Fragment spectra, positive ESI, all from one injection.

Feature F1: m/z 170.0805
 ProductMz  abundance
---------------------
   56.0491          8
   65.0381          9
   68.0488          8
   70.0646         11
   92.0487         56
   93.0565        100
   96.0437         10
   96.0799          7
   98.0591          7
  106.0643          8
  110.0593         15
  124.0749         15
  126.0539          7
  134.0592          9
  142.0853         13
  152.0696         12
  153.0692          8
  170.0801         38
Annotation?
Ion C8H12NO3+, likely [M+H]+ of C8H11NO3; structure open. Confidence 0.71. tR 11.3 min.
Annotated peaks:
- 56.0491: C3H6N+
- 65.0381: C5H5+
- 68.0488: C4H6N+
- 70.0646: C4H8N+
- 92.0487: C6H6N+
- 93.0565: C6H7N+•
- 96.0437: C5H6NO+
- 96.0799: C6H10N+
- 98.0591: C5H8NO+
- 106.0643: C7H8N+
- 110.0593: C6H8NO+
- 124.0749: C7H10NO+
- 126.0539: C6H8NO2+
- 134.0592: C8H8NO+
- 142.0853: C7H12NO2+
- 152.0696: C8H10NO2+
- 170.0801: C8H12NO3+ precursor
Structure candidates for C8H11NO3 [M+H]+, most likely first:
- 12% pyridoxine, Cc1ncc(CO)c(CO)c1O
- 6% 2-hydroxy-1-[1-(2-hydroxyethyl)pyrrol-2-yl]ethanone, O=C(CO)c1cccn1CCO
- 4% 7-(hydroxymethyl)-2,3-dihydro-1H-pyrrolizine-1,2-diol, OCc1ccn2c1C(O)C(O)C2
- 78% something else

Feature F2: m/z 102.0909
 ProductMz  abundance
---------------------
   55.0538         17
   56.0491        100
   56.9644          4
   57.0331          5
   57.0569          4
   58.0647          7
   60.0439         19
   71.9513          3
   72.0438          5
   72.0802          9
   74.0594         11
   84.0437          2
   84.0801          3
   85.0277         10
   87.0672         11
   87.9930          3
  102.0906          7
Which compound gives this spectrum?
Composition C5H12NO+; not identified further. Confidence 1.00. tR 11.3 min.
Annotated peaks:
- 55.0538: C4H7+
- 56.0491: C3H6N+
- 57.0331: C3H5O+
- 58.0647: C3H8N+
- 60.0439: C2H6NO+
- 72.0438: C3H6NO+
- 72.0802: C4H10N+
- 74.0594: C3H8NO+
- 102.0906: C5H12NO+ precursor

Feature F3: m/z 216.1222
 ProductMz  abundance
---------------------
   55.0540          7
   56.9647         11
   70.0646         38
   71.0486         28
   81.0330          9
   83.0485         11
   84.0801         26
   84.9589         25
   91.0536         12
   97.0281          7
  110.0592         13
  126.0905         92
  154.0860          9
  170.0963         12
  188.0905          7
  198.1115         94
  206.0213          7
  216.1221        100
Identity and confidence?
Ion C10H18NO4+, likely [M+H]+ of C10H17NO4; structure open. Confidence 0.73. tR 11.4 min.
Annotated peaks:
- 55.0540: C4H7+
- 70.0646: C4H8N+
- 71.0486: C4H7O+
- 81.0330: C5H5O+
- 83.0485: C5H7O+
- 84.0801: C5H10N+
- 91.0536: C7H7+
- 97.0281: C5H5O2+
- 110.0592: C6H8NO+
- 126.0905: C7H12NO+
- 154.0860: C8H12NO2+
- 188.0905: C8H14NO4+
- 198.1115: C10H16NO3+
- 216.1221: C10H18NO4+ precursor

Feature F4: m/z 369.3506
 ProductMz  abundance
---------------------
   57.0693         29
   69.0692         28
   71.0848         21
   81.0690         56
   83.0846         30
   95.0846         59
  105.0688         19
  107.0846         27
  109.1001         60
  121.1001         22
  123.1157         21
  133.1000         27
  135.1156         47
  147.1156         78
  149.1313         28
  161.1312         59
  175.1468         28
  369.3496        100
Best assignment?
Composition C27H45+; not identified further. Confidence 1.00. tR 11.2 min.
Annotated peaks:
- 57.0693: C4H9+
- 69.0692: C5H9+
- 71.0848: C5H11+
- 81.0690: C6H9+
- 83.0846: C6H11+
- 95.0846: C7H11+
- 105.0688: C8H9+
- 107.0846: C8H11+
- 109.1001: C8H13+
- 121.1001: C9H13+
- 123.1157: C9H15+
- 133.1000: C10H13+
- 135.1156: C10H15+
- 147.1156: C11H15+
- 149.1313: C11H17+
- 161.1312: C12H17+
- 175.1468: C13H19+
- 369.3496: C27H45+ precursor

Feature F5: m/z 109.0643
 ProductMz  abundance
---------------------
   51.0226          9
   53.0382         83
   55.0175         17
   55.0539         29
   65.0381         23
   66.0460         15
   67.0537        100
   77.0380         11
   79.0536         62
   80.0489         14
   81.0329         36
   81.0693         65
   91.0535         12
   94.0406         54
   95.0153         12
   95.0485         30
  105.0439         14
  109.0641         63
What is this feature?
Composition C7H9O+; not identified further. Confidence 1.00. tR 11.3 min.
Annotated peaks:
- 51.0226: C4H3+
- 53.0382: C4H5+
- 55.0175: C3H3O+
- 55.0539: C4H7+
- 65.0381: C5H5+
- 67.0537: C5H7+
- 77.0380: C6H5+
- 79.0536: C6H7+
- 81.0329: C5H5O+
- 81.0693: C6H9+
- 91.0535: C7H7+
- 94.0406: C6H6O+•
- 95.0485: C6H7O+
- 109.0641: C7H9O+ precursor

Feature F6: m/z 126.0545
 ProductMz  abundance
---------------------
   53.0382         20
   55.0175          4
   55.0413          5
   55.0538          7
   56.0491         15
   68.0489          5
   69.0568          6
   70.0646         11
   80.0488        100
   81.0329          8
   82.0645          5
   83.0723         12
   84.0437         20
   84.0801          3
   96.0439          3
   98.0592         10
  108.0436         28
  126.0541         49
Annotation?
Composition C6H8NO2+; not identified further. Confidence 1.00. tR 11.4 min.
Annotated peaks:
- 53.0382: C4H5+
- 55.0538: C4H7+
- 56.0491: C3H6N+
- 68.0489: C4H6N+
- 70.0646: C4H8N+
- 80.0488: C5H6N+
- 81.0329: C5H5O+
- 82.0645: C5H8N+
- 84.0437: C4H6NO+
- 98.0592: C5H8NO+
- 108.0436: C6H6NO+
- 126.0541: C6H8NO2+ precursor

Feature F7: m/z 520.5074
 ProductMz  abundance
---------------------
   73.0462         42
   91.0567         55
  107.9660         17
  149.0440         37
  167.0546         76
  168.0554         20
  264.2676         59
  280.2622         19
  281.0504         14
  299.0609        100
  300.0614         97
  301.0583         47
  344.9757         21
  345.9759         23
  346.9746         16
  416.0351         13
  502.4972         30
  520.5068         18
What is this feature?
[M+H-H2O]+ of Cer 18:1;O2/16:0, C34H67NO3 (rule-based lipid annotation). tR 11.3 min.
Annotated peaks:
- 264.2676: C18H34N+
- 280.2622: C18H34NO+
- 520.5068: C34H66NO2+ precursor

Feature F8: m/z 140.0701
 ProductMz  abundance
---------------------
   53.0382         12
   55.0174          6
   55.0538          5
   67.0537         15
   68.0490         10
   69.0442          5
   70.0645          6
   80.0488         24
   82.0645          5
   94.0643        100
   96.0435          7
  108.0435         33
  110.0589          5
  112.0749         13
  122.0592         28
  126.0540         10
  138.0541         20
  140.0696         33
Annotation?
Composition C7H10NO2+; not identified further. Confidence 1.00. tR 11.4 min.
Annotated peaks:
- 53.0382: C4H5+
- 55.0174: C3H3O+
- 55.0538: C4H7+
- 67.0537: C5H7+
- 68.0490: C4H6N+
- 70.0645: C4H8N+
- 80.0488: C5H6N+
- 82.0645: C5H8N+
- 94.0643: C6H8N+
- 96.0435: C5H6NO+
- 108.0435: C6H6NO+
- 110.0589: C6H8NO+
- 112.0749: C6H10NO+
- 122.0592: C7H8NO+
- 126.0540: C6H8NO2+
- 140.0696: C7H10NO2+ precursor
Structure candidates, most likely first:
- 7% deferiprone, Cc1c(O)c(=O)ccn1C as [M+H]+
- 6% 5-(hydroxymethyl)-1-methylpyrrole-2-carbaldehyde, Cn1c(C=O)ccc1CO as [M+H]+
- 3% 1,4-dimethylpyridin-1-ium-2,3-diol, Cc1cc[n+](C)c(O)c1O as [M+H]+
- 84% something else

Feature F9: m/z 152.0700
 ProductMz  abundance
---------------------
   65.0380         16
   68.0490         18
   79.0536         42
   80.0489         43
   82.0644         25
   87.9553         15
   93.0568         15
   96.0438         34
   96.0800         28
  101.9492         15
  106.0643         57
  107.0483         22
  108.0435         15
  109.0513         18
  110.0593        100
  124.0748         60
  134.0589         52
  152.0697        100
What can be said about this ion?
Composition C8H10NO2+; not identified further. Confidence 0.99. tR 11.3 min.
Annotated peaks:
- 65.0380: C5H5+
- 68.0490: C4H6N+
- 79.0536: C6H7+
- 80.0489: C5H6N+
- 82.0644: C5H8N+
- 93.0568: C6H7N+•
- 96.0438: C5H6NO+
- 96.0800: C6H10N+
- 106.0643: C7H8N+
- 107.0483: C7H7O+
- 108.0435: C6H6NO+
- 109.0513: C6H7NO+•
- 110.0593: C6H8NO+
- 124.0748: C7H10NO+
- 134.0589: C8H8NO+
- 152.0697: C8H10NO2+ precursor

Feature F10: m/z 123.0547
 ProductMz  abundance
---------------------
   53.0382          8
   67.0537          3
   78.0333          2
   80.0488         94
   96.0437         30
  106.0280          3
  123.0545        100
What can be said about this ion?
C6H6N2O, seen as [M+H]+. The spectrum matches Nicotinamide, NC(=O)c1cccnc1 (MSI level 2). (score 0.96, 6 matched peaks). tR 11.2 min.
Annotated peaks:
- 53.0382: C4H5+
- 78.0333: C5H4N+
- 80.0488: C5H6N+
- 96.0437: C5H6NO+
- 106.0280: C6H4NO+
- 123.0545: C6H7N2O+ precursor

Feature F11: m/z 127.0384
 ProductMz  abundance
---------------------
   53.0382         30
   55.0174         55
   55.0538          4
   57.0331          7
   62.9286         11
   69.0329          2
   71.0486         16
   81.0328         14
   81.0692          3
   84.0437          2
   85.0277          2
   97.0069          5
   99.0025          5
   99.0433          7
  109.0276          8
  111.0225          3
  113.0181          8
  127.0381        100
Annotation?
Composition C6H7O3+; not identified further. Confidence 0.99. tR 11.4 min.
Annotated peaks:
- 53.0382: C4H5+
- 55.0174: C3H3O+
- 55.0538: C4H7+
- 57.0331: C3H5O+
- 71.0486: C4H7O+
- 81.0328: C5H5O+
- 99.0433: C5H7O2+
- 109.0276: C6H5O2+
- 127.0381: C6H7O3+ precursor

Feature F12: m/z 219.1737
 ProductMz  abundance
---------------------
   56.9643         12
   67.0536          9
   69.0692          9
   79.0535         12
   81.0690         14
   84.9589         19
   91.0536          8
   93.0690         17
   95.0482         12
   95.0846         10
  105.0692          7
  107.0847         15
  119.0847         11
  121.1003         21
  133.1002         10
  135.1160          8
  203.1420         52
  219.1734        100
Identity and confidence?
Composition C15H23O+; not identified further. Confidence 1.00. tR 11.3 min.
Annotated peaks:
- 67.0536: C5H7+
- 69.0692: C5H9+
- 79.0535: C6H7+
- 81.0690: C6H9+
- 91.0536: C7H7+
- 93.0690: C7H9+
- 95.0482: C6H7O+
- 95.0846: C7H11+
- 105.0692: C8H9+
- 107.0847: C8H11+
- 119.0847: C9H11+
- 121.1003: C9H13+
- 133.1002: C10H13+
- 135.1160: C10H15+
- 203.1420: C14H19O+
- 219.1734: C15H23O+ precursor
Structure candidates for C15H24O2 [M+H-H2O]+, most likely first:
- 28% 3,5-Di-tert-butyl-4-hydroxybenzyl alcohol, CC(C)(C)c1cc(CO)cc(C(C)(C)C)c1O
- 72% something else

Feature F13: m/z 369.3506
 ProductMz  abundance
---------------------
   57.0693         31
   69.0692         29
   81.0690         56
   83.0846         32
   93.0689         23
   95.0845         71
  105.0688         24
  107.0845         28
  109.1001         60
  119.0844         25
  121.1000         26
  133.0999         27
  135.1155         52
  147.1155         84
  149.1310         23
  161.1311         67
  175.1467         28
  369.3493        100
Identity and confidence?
Composition C27H45+; not identified further. Confidence 1.00. tR 11.4 min.
Annotated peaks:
- 57.0693: C4H9+
- 69.0692: C5H9+
- 81.0690: C6H9+
- 83.0846: C6H11+
- 93.0689: C7H9+
- 95.0845: C7H11+
- 105.0688: C8H9+
- 107.0845: C8H11+
- 109.1001: C8H13+
- 119.0844: C9H11+
- 121.1000: C9H13+
- 133.0999: C10H13+
- 135.1155: C10H15+
- 147.1155: C11H15+
- 149.1310: C11H17+
- 161.1311: C12H17+
- 175.1467: C13H19+
- 369.3493: C27H45+ precursor

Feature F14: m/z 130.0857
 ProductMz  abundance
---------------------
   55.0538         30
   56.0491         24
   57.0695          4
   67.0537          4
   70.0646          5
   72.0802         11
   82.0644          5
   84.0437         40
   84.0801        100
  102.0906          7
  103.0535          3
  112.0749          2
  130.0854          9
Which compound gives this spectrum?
Composition C6H12NO2+; not identified further. Confidence 1.00. tR 11.4 min.
Annotated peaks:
- 55.0538: C4H7+
- 56.0491: C3H6N+
- 67.0537: C5H7+
- 70.0646: C4H8N+
- 72.0802: C4H10N+
- 82.0644: C5H8N+
- 84.0437: C4H6NO+
- 84.0801: C5H10N+
- 102.0906: C5H12NO+
- 130.0854: C6H12NO2+ precursor

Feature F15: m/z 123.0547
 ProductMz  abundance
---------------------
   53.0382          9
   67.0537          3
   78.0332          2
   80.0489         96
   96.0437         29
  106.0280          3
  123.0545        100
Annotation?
[M+H]+, C6H6N2O, c1(C(N)=O)cccnc1, Nicotinamide [level 2]. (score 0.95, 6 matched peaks). tR 11.4 min.
Annotated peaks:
- 53.0382: C4H5+
- 78.0332: C5H4N+
- 80.0489: C5H6N+
- 96.0437: C5H6NO+
- 106.0280: C6H4NO+
- 123.0545: C6H7N2O+ precursor

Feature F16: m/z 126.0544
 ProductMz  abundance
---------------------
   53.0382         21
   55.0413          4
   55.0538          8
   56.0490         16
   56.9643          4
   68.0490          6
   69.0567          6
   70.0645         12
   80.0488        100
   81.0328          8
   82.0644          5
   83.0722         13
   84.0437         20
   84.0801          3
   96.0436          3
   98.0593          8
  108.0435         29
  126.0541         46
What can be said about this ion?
Composition C6H8NO2+; not identified further. Confidence 1.00. tR 11.2 min.
Annotated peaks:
- 53.0382: C4H5+
- 55.0538: C4H7+
- 56.0490: C3H6N+
- 68.0490: C4H6N+
- 70.0645: C4H8N+
- 80.0488: C5H6N+
- 81.0328: C5H5O+
- 82.0644: C5H8N+
- 84.0437: C4H6NO+
- 98.0593: C5H8NO+
- 108.0435: C6H6NO+
- 126.0541: C6H8NO2+ precursor

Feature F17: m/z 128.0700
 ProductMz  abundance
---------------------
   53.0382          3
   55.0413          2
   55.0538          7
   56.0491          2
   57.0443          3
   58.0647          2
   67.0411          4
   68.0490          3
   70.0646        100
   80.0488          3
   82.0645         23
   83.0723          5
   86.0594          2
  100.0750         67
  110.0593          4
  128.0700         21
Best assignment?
Composition C6H10NO2+; not identified further. Confidence 0.99. tR 11.3 min.
Annotated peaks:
- 55.0538: C4H7+
- 70.0646: C4H8N+
- 82.0645: C5H8N+
- 100.0750: C5H10NO+
- 128.0700: C6H10NO2+ precursor

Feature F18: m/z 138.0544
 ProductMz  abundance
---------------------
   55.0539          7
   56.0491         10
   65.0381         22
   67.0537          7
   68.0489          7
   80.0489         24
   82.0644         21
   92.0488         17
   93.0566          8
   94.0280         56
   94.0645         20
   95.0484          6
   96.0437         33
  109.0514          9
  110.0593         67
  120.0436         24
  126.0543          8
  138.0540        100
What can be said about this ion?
Composition C7H8NO2+; not identified further. Confidence 0.99. tR 11.3 min.
Annotated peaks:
- 55.0539: C4H7+
- 56.0491: C3H6N+
- 65.0381: C5H5+
- 67.0537: C5H7+
- 68.0489: C4H6N+
- 80.0489: C5H6N+
- 82.0644: C5H8N+
- 92.0488: C6H6N+
- 93.0566: C6H7N+•
- 94.0280: C5H4NO+
- 94.0645: C6H8N+
- 95.0484: C6H7O+
- 96.0437: C5H6NO+
- 109.0514: C6H7NO+•
- 110.0593: C6H8NO+
- 120.0436: C7H6NO+
- 138.0540: C7H8NO2+ precursor

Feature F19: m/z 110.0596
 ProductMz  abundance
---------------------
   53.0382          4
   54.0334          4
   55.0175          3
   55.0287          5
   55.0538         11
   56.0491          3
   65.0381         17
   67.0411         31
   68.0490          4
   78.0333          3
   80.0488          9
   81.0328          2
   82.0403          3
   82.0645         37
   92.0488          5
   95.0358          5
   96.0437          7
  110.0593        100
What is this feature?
Composition C6H8NO+; not identified further. Confidence 1.00. tR 11.3 min.
Annotated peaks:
- 53.0382: C4H5+
- 54.0334: C3H4N+
- 55.0175: C3H3O+
- 55.0538: C4H7+
- 56.0491: C3H6N+
- 65.0381: C5H5+
- 68.0490: C4H6N+
- 78.0333: C5H4N+
- 80.0488: C5H6N+
- 81.0328: C5H5O+
- 82.0645: C5H8N+
- 92.0488: C6H6N+
- 95.0358: C5H5NO+•
- 96.0437: C5H6NO+
- 110.0593: C6H8NO+ precursor

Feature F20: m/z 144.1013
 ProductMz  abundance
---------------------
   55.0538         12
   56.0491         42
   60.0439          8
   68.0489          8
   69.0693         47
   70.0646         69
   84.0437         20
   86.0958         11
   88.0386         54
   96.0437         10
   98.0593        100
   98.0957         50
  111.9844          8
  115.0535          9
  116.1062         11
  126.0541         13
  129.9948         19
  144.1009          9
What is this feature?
Composition C7H14NO2+; not identified further. Possibly formed in the source. Confidence 0.99. tR 11.4 min.
Annotated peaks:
- 55.0538: C4H7+
- 56.0491: C3H6N+
- 60.0439: C2H6NO+
- 68.0489: C4H6N+
- 69.0693: C5H9+
- 70.0646: C4H8N+
- 84.0437: C4H6NO+
- 86.0958: C5H12N+
- 88.0386: C3H6NO2+
- 96.0437: C5H6NO+
- 98.0593: C5H8NO+
- 98.0957: C6H12N+
- 116.1062: C6H14NO+
- 144.1009: C7H14NO2+ precursor

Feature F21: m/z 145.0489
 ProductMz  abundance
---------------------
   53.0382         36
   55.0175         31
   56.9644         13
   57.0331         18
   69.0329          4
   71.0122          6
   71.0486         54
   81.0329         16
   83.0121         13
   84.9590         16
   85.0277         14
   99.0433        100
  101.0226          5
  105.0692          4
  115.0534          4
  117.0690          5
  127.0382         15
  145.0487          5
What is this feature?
Composition C6H9O4+; not identified further. Confidence 1.00. tR 11.3 min.
Annotated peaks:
- 53.0382: C4H5+
- 55.0175: C3H3O+
- 57.0331: C3H5O+
- 69.0329: C4H5O+
- 71.0122: C3H3O2+
- 71.0486: C4H7O+
- 81.0329: C5H5O+
- 83.0121: C4H3O2+
- 85.0277: C4H5O2+
- 99.0433: C5H7O2+
- 101.0226: C4H5O3+
- 127.0382: C6H7O3+
- 145.0487: C6H9O4+ precursor

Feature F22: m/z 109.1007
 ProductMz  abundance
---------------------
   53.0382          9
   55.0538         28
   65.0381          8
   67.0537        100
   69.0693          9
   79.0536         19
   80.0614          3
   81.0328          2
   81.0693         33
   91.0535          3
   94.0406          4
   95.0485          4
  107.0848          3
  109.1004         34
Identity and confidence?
Composition C8H13+; not identified further. Confidence 1.00. tR 11.4 min.
Annotated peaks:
- 53.0382: C4H5+
- 55.0538: C4H7+
- 65.0381: C5H5+
- 67.0537: C5H7+
- 69.0693: C5H9+
- 79.0536: C6H7+
- 81.0693: C6H9+
- 109.1004: C8H13+ precursor

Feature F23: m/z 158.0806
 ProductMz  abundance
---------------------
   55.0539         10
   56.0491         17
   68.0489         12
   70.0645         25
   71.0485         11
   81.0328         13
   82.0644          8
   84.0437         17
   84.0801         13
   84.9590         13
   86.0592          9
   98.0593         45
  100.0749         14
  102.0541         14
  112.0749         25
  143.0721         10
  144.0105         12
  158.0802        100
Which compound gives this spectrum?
Composition C7H12NO3+; not identified further. Confidence 0.99. tR 11.4 min.
Annotated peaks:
- 55.0539: C4H7+
- 56.0491: C3H6N+
- 68.0489: C4H6N+
- 70.0645: C4H8N+
- 71.0485: C4H7O+
- 81.0328: C5H5O+
- 82.0644: C5H8N+
- 84.0437: C4H6NO+
- 84.0801: C5H10N+
- 86.0592: C4H8NO+
- 98.0593: C5H8NO+
- 100.0749: C5H10NO+
- 102.0541: C4H8NO2+
- 112.0749: C6H10NO+
- 158.0802: C7H12NO3+ precursor

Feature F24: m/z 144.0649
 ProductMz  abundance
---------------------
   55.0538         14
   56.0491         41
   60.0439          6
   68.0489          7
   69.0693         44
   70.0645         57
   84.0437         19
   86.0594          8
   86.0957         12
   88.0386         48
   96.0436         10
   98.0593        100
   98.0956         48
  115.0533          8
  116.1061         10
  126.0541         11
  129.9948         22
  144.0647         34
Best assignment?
Composition C6H10NO3+; not identified further. Confidence 0.95. tR 11.3 min.
Annotated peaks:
- 55.0538: C4H7+
- 56.0491: C3H6N+
- 60.0439: C2H6NO+
- 68.0489: C4H6N+
- 69.0693: C5H9+
- 70.0645: C4H8N+
- 84.0437: C4H6NO+
- 86.0594: C4H8NO+
- 88.0386: C3H6NO2+
- 96.0436: C5H6NO+
- 98.0593: C5H8NO+
- 126.0541: C6H8NO2+
- 144.0647: C6H10NO3+ precursor

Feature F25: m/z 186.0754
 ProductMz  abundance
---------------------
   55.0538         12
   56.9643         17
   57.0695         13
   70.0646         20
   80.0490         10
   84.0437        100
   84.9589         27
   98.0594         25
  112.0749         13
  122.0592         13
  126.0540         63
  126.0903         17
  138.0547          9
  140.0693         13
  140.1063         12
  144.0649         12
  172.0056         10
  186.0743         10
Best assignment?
Composition C8H12NO4+; not identified further. Confidence 1.00. tR 11.3 min.
Annotated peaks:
- 55.0538: C4H7+
- 57.0695: C4H9+
- 70.0646: C4H8N+
- 80.0490: C5H6N+
- 84.0437: C4H6NO+
- 98.0594: C5H8NO+
- 112.0749: C6H10NO+
- 122.0592: C7H8NO+
- 126.0540: C6H8NO2+
- 138.0547: C7H8NO2+
- 140.0693: C7H10NO2+
- 144.0649: C6H10NO3+
- 186.0743: C8H12NO4+ precursor

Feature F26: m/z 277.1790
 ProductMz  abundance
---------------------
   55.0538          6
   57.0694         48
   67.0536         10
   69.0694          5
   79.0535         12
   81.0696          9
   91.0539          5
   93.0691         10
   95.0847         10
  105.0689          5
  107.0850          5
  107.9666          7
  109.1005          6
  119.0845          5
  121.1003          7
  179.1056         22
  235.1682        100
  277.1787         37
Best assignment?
Composition C17H25O3+; not identified further. Confidence 1.00. tR 11.4 min.
Annotated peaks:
- 55.0538: C4H7+
- 57.0694: C4H9+
- 67.0536: C5H7+
- 69.0694: C5H9+
- 79.0535: C6H7+
- 81.0696: C6H9+
- 91.0539: C7H7+
- 93.0691: C7H9+
- 95.0847: C7H11+
- 105.0689: C8H9+
- 107.0850: C8H11+
- 109.1005: C8H13+
- 119.0845: C9H11+
- 121.1003: C9H13+
- 179.1056: C11H15O2+
- 235.1682: C15H23O2+
- 277.1787: C17H25O3+ precursor

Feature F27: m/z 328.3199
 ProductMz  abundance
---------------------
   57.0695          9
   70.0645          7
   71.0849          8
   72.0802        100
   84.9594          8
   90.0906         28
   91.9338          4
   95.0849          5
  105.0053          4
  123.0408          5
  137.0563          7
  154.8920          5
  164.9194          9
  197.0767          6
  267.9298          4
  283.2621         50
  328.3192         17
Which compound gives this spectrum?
Ion C20H42NO2+, likely [M+H]+ of C20H41NO2; structure open. Confidence 0.95. tR 11.4 min.
Annotated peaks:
- 57.0695: C4H9+
- 70.0645: C4H8N+
- 71.0849: C5H11+
- 72.0802: C4H10N+
- 90.0906: C4H12NO+
- 95.0849: C7H11+
- 283.2621: C18H35O2+
- 328.3192: C20H42NO2+ precursor
Structure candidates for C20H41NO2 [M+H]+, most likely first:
- 16% 2-(dimethylamino)ethyl hexadecanoate, CCCCCCCCCCCCCCCC(=O)OCCN(C)C
- 9% 1-(dimethylamino)ethyl hexadecanoate, CCCCCCCCCCCCCCCC(=O)OC(C)N(C)C
- 75% something else

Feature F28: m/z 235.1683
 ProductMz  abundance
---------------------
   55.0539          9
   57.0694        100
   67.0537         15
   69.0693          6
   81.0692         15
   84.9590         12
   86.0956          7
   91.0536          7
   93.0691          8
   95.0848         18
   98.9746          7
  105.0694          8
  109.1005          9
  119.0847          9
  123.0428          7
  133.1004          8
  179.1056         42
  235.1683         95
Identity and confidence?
Composition C15H23O2+; not identified further. Confidence 1.00. May be an in-source fragment of F26. tR 11.4 min.
Annotated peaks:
- 55.0539: C4H7+
- 57.0694: C4H9+
- 67.0537: C5H7+
- 69.0693: C5H9+
- 81.0692: C6H9+
- 91.0536: C7H7+
- 93.0691: C7H9+
- 95.0848: C7H11+
- 105.0694: C8H9+
- 109.1005: C8H13+
- 119.0847: C9H11+
- 123.0428: C7H7O2+
- 133.1004: C10H13+
- 179.1056: C11H15O2+
- 235.1683: C15H23O2+ precursor

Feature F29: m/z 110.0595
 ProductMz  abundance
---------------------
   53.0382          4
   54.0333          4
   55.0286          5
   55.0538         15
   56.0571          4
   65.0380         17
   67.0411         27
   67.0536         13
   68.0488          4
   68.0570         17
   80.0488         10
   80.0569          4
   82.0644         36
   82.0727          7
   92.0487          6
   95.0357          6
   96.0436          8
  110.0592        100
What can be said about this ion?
Composition C6H8NO+; not identified further. Confidence 1.00. tR 11.5 min.
Annotated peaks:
- 53.0382: C4H5+
- 54.0333: C3H4N+
- 55.0538: C4H7+
- 65.0380: C5H5+
- 67.0536: C5H7+
- 68.0488: C4H6N+
- 80.0488: C5H6N+
- 82.0644: C5H8N+
- 92.0487: C6H6N+
- 95.0357: C5H5NO+•
- 96.0436: C5H6NO+
- 110.0592: C6H8NO+ precursor

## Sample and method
MS platform: Orbitrap Fusion Lumos
Sample: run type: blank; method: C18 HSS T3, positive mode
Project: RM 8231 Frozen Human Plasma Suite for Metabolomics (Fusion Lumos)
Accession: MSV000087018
